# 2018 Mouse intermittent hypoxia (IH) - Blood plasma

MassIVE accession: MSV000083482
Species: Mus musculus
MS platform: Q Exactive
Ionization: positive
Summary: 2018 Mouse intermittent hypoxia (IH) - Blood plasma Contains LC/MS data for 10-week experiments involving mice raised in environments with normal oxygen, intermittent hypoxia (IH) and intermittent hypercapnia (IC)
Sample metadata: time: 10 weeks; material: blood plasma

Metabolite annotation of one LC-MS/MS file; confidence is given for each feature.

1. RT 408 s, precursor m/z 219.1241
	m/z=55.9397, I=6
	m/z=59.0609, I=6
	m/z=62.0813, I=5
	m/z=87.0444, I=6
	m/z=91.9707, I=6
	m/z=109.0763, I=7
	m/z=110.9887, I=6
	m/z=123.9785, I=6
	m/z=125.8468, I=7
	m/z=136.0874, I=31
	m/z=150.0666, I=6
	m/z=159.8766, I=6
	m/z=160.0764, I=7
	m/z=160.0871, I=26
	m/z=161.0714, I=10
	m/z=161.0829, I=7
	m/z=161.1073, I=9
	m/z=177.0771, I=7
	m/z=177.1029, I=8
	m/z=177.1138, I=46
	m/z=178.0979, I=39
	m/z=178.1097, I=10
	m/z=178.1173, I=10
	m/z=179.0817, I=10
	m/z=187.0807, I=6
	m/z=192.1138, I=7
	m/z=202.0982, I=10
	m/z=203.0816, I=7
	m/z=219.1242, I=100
Best ion formula, uncertain: C11H15N4O+.
Peaks: 219.1242: C11H15N4O+ (precursor); 202.0982: C11H12N3O+ (loss of NH3); 192.1138: C10H14N3O+ (loss of HCN); 178.1097: C10H14N2O+•; 178.0979: C9H12N3O+ (loss of C2H3N); 177.1029: C10H13N2O+ (loss of CH2N2); 177.0771: C8H9N4O+ (loss of C3H6); 161.1073: C10H13N2+ (loss of CH2N2O); 161.0829: C8H9N4+ (loss of C3H6O); 161.0714: C9H9N2O+ (loss of C2H6N2); 160.0871: C9H10N3+ (loss of C2H5NO); 160.0764: C10H10NO+ (loss of CH5N3); 150.0666: C7H8N3O+ (loss of C4H7N); 136.0874: C7H10N3+ (loss of C4H5NO); 109.0763: C6H9N2+; 59.0609: C2H7N2+

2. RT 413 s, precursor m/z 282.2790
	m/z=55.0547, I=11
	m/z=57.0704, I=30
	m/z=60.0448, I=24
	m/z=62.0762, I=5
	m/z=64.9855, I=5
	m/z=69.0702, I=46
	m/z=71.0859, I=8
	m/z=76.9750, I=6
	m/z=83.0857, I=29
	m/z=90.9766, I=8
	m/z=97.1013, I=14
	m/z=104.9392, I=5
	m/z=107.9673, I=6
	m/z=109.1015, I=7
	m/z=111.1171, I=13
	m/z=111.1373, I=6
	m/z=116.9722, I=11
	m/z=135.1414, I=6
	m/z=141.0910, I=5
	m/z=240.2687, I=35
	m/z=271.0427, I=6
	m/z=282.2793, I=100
The ion is C18H36NO+.
Peaks: 282.2793: C18H36NO+ (precursor); 240.2687: C16H34N+ (loss of C2H2O); 111.1171: C8H15+; 109.1015: C8H13+; 97.1013: C7H13+; 83.0857: C6H11+; 71.0859: C5H11+; 69.0702: C5H9+; 60.0448: C2H6NO+; 57.0704: C4H9+; 55.0547: C4H7+
Ranked candidates: N-[(E)-hexadec-2-enyl]acetamide, CCCCCCCCCCCCCC=CCNC(C)=O as [M+H]+: 44%; N-[(2S,3R)-3-hydroxyhexadecan-2-yl]acetamide, CCCCCCCCCCCCCC(O)C(C)NC(C)=O as [M+H-H2O]+: 8%; other: 48%

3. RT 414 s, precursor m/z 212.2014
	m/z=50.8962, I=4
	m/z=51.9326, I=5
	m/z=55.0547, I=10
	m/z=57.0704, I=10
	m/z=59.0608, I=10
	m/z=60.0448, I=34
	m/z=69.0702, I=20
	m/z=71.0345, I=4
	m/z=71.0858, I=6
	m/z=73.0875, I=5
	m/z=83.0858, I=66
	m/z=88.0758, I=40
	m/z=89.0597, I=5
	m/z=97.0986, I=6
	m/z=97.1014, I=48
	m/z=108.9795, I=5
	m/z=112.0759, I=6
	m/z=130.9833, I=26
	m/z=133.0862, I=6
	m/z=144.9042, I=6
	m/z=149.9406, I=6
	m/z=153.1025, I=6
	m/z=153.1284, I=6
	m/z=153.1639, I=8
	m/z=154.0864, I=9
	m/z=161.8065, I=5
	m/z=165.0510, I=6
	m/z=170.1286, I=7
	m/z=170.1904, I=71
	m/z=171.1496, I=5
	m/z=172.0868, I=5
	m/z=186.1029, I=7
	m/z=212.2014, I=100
The ion is C13H26NO+.
Peaks: 212.2014: C13H26NO+ (precursor); 170.1904: C11H24N+ (loss of C2H2O); 153.1639: C11H21+ (loss of C2H5NO); 153.1284: C10H17O+ (loss of C3H9N); 112.0759: C6H10NO+; 97.1014: C7H13+; 88.0758: C4H10NO+; 83.0858: C6H11+; 71.0858: C5H11+; 69.0702: C5H9+; 60.0448: C2H6NO+; 57.0704: C4H9+; 55.0547: C4H7+
